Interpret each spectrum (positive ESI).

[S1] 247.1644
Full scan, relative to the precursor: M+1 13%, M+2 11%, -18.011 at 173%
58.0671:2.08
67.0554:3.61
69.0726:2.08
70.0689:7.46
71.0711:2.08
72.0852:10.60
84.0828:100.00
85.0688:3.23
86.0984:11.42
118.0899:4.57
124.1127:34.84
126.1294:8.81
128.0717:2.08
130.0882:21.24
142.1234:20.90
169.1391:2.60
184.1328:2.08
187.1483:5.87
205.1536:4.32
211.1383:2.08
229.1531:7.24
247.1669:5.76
Ion C11H23N2O4+, likely [M+H]+ of C11H22N2O4; structure open. Likely class: Carboxylic acids and derivatives. It comes off at 5.8 min.
Peak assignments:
- 247.1669 C11H23N2O4+ precursor
- 142.1234 C8H16NO+ (C3H7NO3 lost)
- 130.0882 C6H12NO2+ (C5H11NO2 lost)
- 126.1294 C8H16N+ (C3H7NO4 lost)
- 124.1127 C8H14N+ (C3H9NO4 lost)
- 86.0984 C5H12N+ (C6H11NO4 lost)
- 84.0828 C5H10N+ (C6H13NO4 lost)

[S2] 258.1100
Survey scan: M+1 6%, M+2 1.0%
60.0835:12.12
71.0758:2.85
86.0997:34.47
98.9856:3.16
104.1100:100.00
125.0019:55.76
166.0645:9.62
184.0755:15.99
Glycero-3-phosphocholine, C8H20NO6P, [M+H]+, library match (level 2). SMILES C[N+](C)(C)CCOP(=O)([O-])OCC(O)CO. Class: Lipids and lipid-like molecules / Glycerophospholipids. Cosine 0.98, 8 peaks. It comes off at 6.1 min.
Peak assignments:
- 184.0755 C5H15NO4P+ (C3H6O2 lost)
- 166.0645 C5H13NO3P+ (C3H8O3 lost)
- 125.0019 C2H6O4P+ (C6H15NO2 lost)
- 98.9856 H4O4P+ (C8H17NO2 lost)

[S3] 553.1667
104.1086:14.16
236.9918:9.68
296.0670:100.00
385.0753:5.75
The ion is C16H40KN2O12P2+. This ion alone may not settle the call. It comes off at 6.1 min.
Peak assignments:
- 104.1086 C5H14NO+

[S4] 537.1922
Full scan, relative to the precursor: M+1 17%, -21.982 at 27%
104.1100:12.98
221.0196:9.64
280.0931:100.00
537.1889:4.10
The ion is C16H40N2NaO12P2+. Likely class: Glycerophospholipids. It comes off at 6.1 min.
Peak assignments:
- 280.0931 C8H20NNaO6P+

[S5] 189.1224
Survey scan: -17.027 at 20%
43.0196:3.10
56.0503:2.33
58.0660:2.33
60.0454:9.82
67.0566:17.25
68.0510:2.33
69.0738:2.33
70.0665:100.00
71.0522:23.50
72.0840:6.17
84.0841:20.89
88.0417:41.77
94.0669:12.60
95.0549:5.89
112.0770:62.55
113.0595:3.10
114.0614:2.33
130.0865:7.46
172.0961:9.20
The ion is C8H17N2O3+. Likely class: Carboxylic acids and derivatives. It comes off at 6.3 min.
Peak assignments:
- 130.0865 C6H12NO2+ (C2H5NO lost)
- 112.0770 C6H10NO+ (C2H7NO2 lost)
- 94.0669 C6H8N+ (C2H9NO3 lost)
- 70.0665 C4H8N+ (C4H9NO3 lost)
- 60.0454 C2H6NO+ (C6H11NO2 lost)

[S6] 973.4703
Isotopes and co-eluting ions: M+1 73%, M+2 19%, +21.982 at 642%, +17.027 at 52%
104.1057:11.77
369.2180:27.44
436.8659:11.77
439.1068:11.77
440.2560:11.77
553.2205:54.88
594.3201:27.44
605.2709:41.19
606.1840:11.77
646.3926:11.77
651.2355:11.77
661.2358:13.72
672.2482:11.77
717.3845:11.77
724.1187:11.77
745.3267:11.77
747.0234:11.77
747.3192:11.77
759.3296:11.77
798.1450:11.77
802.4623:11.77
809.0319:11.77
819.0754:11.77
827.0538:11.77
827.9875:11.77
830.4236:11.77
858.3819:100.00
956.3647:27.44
No annotation. It comes off at 5.9 min.

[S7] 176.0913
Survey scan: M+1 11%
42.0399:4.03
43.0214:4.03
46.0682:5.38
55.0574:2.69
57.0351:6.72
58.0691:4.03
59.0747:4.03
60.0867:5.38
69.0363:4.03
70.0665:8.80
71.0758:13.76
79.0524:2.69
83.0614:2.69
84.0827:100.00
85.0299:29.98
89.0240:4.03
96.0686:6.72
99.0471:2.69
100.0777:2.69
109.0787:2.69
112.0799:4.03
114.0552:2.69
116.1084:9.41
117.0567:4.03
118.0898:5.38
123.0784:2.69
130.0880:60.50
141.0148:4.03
Ion C7H14NO4+, likely [M+H]+ of C7H13NO4; structure open. Likely class: Carboxylic acids and derivatives. It comes off at 6.1 min.
Peak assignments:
- 130.0880 C6H12NO2+ (CH2O2 lost)
- 117.0567 C5H9O3+ (C2H5NO lost)
- 89.0240 C3H5O3+ (C4H9NO lost)
- 85.0299 C4H5O2+ (C3H9NO2 lost)
- 84.0827 C5H10N+ (C2H4O4 lost)
- 70.0665 C4H8N+ (C3H6O4 lost)
- 57.0351 C3H5O+ (C4H9NO3 lost)

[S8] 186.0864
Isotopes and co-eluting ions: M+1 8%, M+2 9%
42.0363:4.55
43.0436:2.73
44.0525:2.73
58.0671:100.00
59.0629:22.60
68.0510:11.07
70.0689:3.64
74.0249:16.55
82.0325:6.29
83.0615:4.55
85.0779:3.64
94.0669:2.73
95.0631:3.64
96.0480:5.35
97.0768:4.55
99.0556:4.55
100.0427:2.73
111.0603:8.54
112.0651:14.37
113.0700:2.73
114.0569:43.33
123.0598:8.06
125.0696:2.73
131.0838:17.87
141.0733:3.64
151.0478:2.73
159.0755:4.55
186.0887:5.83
Tentative composition C7H12N3O3+. It comes off at 6.3 min.
Peak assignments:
- 186.0887 C7H12N3O3+ precursor
- 131.0838 C5H11N2O2+ (C2HNO lost)
- 114.0569 C5H8NO2+ (C2H4N2O lost)
- 99.0556 C4H7N2O+ (C3H5NO2 lost)
- 97.0768 C5H9N2+ (C2H3NO3 lost)
- 83.0615 C4H7N2+ (C3H5NO3 lost)
- 74.0249 C2H4NO2+ (C5H8N2O lost)
- 68.0510 C4H6N+ (C3H6N2O3 lost)
- 58.0671 C3H8N+ (C4H4N2O3 lost)

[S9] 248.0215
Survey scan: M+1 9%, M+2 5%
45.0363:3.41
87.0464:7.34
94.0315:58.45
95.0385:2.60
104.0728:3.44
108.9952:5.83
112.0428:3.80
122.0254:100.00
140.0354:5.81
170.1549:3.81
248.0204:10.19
The ion is C8H10NO6S+. Likely class: Pyridines and derivatives. It comes off at 5.9 min.
Peak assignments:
- 140.0354 C6H6NO3+ (C2H4O3S lost)
- 122.0254 C6H4NO2+ (C2H6O4S lost)
- 108.9952 C2H5O3S+ (C6H5NO3 lost)

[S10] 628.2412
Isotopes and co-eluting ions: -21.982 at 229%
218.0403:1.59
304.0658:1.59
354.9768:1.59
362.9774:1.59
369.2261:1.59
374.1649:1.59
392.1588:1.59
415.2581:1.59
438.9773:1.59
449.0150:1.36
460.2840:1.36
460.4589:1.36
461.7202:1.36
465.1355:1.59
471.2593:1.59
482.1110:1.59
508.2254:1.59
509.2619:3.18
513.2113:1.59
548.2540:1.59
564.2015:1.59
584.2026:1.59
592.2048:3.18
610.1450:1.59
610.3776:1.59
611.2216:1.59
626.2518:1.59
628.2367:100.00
Unassigned. It comes off at 5.8 min.

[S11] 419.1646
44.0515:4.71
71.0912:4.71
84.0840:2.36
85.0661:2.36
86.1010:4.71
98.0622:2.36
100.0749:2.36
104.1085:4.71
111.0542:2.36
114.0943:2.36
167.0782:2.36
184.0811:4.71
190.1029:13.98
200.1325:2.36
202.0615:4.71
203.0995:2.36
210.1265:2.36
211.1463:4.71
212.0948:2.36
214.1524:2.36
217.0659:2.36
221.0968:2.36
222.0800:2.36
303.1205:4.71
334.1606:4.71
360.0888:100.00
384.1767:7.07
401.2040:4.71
Best formula C21H21F3N4O2 as [M+H]+; not identified further. It comes off at 6.2 min.
Peak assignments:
- 303.1205 C18H17F2O2+ (C3H5FN4 lost)
- 211.1463 C11H19N2O2+
- 190.1029 C12H13FN+
- 104.1085 C5H14NO+

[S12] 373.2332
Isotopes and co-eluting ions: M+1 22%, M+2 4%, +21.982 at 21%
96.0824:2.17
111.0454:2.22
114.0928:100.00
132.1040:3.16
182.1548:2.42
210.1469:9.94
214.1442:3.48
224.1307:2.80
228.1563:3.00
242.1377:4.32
Ion C18H33N2O6+, likely [M+H]+ of C18H32N2O6; structure open. Likely class: Carboxylic acids and derivatives. It comes off at 5.8 min.
Peak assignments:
- 114.0928 C6H12NO+
Chance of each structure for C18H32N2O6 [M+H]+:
- O=C(O)CCCCCNC(=O)CCCCC(=O)NCCCCCC(=O)O (0.18)
- O=C(O)CCCCCNC(=O)CCCCCNC(=O)CCCCC(=O)O (in silico) (0.15)
- not listed (0.67)

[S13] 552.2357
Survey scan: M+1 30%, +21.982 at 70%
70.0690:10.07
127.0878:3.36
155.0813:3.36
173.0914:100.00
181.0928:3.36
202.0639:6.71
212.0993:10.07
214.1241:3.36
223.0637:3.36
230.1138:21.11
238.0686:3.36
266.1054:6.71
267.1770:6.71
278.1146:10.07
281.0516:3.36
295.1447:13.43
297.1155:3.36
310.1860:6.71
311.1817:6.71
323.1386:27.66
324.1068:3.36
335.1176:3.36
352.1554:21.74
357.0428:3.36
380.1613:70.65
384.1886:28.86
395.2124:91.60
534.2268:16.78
C27H31FN7O5+ fits the precursor and fragments; [M+H]+ of C27H30FN7O5. Structure not assigned. It comes off at 5.7 min.
Peak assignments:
- 534.2268 C27H29FN7O4+ (H2O lost)

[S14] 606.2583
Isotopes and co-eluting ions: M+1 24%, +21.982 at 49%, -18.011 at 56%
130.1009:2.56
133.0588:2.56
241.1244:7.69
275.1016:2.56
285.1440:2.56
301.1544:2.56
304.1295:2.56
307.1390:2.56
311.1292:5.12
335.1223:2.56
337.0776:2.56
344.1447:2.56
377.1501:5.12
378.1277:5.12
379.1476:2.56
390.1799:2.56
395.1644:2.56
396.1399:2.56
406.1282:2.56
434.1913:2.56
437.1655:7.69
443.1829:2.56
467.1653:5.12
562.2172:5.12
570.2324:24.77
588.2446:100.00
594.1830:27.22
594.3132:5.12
C30H31F3N9O2+ fits the precursor and fragments; [M+H]+ of C30H30F3N9O2. Structure not assigned. It comes off at 5.8 min.
Peak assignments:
- 588.2446 C30H29F3N9O+ (H2O lost)
- 562.2172 C29H27F3N7O2+ (CH4N2 lost)
- 467.1653 C26H20FN6O2+ (C4H11F2N3 lost)

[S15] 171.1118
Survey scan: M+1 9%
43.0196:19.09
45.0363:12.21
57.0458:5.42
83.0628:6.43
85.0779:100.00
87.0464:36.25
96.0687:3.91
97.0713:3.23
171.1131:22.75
The ion is C8H15N2O2+. It comes off at 6.0 min.
Peak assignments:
- 171.1131 C8H15N2O2+ precursor
- 85.0779 C4H9N2+ (C4H6O2 lost)
- 57.0458 C2H5N2+ (C6H10O2 lost)
- 43.0196 C2H3O+ (C6H12N2O lost)

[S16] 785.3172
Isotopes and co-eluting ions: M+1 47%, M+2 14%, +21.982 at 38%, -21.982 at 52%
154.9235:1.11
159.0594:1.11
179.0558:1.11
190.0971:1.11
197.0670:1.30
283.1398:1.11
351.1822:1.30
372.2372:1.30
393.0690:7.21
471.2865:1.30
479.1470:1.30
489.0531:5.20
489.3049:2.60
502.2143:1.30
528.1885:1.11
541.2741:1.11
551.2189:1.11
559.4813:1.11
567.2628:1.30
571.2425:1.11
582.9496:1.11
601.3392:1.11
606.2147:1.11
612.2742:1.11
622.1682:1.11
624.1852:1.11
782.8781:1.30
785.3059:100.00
Unknown. It comes off at 6.0 min.

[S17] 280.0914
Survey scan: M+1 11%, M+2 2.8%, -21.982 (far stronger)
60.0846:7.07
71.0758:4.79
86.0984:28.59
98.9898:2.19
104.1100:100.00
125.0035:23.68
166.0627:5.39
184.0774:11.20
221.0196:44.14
Level 2: Glycero-3-phosphocholine | C8H20NO6P | [M+Na]+ | C[N+](C)(C)CCOP(=O)([O-])OCC(O)CO. Compound class: Glycerophospholipids. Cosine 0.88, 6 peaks. It comes off at 6.1 min.
Peak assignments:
- 221.0196 C5H11NaO6P+ (piece *CCOP(=O)([O-])OCC(O)CO)
- 86.0984 C5H12N+ (C3H8NaO6P lost)

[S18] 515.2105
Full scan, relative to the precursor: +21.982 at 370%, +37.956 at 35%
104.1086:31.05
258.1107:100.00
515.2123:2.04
The ion is C16H41N2O12P2+. Likely class: Glycerophospholipids. It comes off at 6.1 min.
Peak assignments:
- 515.2123 C16H41N2O12P2+ precursor
- 258.1107 C8H21NO6P+
- 104.1086 C5H14NO+

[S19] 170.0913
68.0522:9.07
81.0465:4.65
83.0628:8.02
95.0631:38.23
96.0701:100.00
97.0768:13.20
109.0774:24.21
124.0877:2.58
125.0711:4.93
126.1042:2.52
Putatively 3-methylhistidine (C7H11N3O2, [M+H]+): Cn1cncc1CC(N)C(=O)O. Belongs to Organic acids and derivatives / Carboxylic acids and derivatives. It comes off at 6.0 min.
Peak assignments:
- 126.1042 C6H12N3+ (CO2 lost)
- 125.0711 C6H9N2O+ (CH3NO lost)
- 109.0774 C6H9N2+ (CH3NO2 lost)
- 97.0768 C5H9N2+ (piece *Cc1cncn1C)
- 81.0465 C4H5N2+ (piece *c1cncn1C)

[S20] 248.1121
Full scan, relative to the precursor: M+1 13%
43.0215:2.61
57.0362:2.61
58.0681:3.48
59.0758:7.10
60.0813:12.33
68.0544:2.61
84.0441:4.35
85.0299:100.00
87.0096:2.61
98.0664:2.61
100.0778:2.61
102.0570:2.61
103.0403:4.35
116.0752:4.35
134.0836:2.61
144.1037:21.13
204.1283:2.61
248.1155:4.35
Level 3: CAR 3:1;O2 | C10H17NO6 | [M+H]+. Only the carbons, unsaturation and extra oxygens of the chain are known. It comes off at 6.2 min.
Peak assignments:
- 248.1155 C10H18NO6+ precursor
- 144.1037 C7H14NO2+ (C3H4O4 lost)
- 103.0403 C4H7O3+ (C6H11NO3 lost)
- 85.0299 C4H5O2+ (C6H13NO4 lost)
- 84.0441 C4H6NO+ (C6H12O5 lost)
- 60.0813 C3H10N+ (C7H8O6 lost)

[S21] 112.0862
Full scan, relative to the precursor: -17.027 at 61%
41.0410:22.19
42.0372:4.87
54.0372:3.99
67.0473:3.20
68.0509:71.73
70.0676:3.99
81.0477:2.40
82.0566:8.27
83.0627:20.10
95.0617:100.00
Tentative composition C5H10N3+. This ion alone may not settle the call. It comes off at 6.0 min.
Peak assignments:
- 95.0617 C5H7N2+ (NH3 lost)
- 68.0509 C4H6N+ (CH4N2 lost)

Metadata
Organism: Haliotis discus hannai
Acquired on: ABI Sciex 5600 TripleTOF
Study design: Juvenile Pacific abalone were acclimated at 10 °C or 30 °C for 62 days, then exposed to acute 31 °C heat stress. Hepatopancreas metabolomes were compared before and after heat exposure to study metabolic adaptation to heat.
Sample metadata: treatment: 31 °C acute heat for 3 hours; acclimation: 30 °C for 62 days; method: positive ion mode, HILIC; material: hepatopancreas; heat exposure: group H exposure to 31°C for 3hours
Study: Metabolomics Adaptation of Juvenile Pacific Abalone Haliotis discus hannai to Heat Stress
